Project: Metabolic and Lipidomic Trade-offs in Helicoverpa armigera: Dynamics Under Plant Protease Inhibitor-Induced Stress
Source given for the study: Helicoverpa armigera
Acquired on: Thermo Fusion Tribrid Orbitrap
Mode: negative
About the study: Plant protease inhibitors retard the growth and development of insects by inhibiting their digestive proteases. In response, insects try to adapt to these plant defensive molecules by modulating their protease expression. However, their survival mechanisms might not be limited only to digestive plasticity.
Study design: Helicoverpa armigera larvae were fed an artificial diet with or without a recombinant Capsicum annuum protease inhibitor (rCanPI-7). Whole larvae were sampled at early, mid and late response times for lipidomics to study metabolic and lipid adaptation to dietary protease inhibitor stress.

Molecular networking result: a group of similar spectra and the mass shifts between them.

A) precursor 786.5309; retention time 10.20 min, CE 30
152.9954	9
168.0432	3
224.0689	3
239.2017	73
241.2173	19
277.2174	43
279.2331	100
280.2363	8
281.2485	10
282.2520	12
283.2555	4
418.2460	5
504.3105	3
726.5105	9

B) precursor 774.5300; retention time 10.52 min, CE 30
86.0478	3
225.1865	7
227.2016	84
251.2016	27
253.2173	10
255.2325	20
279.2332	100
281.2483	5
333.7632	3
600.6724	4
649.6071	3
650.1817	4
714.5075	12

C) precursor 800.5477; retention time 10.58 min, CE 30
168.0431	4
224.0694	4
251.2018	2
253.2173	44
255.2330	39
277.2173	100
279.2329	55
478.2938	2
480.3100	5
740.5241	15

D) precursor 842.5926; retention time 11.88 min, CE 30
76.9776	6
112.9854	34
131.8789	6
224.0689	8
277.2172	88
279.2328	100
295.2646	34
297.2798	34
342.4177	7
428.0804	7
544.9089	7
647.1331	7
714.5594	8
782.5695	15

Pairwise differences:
B to C: +26.0178, +C2H2
C to D: +42.0449, +C3H6
A to C: +14.0168, +CH2

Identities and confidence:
B: phosphatidylcholine; PC 14:0_18:2; C40H76NO8P; [M+HCOO]-. Chain lengths come from the fragments; sn-positions and double-bond positions are open.
C: Fragments are those of a phosphatidylcholine. Mass fits PC 34:3, C42H78NO8P, as [M+HCOO]-.
D: Level 3: PC 37:3 | C45H84NO8P | [M+HCOO]-.
A: Fragments are those of a phosphatidylcholine. Mass fits PC 15:1_18:2, C41H76NO8P, as [M+HCOO]-.
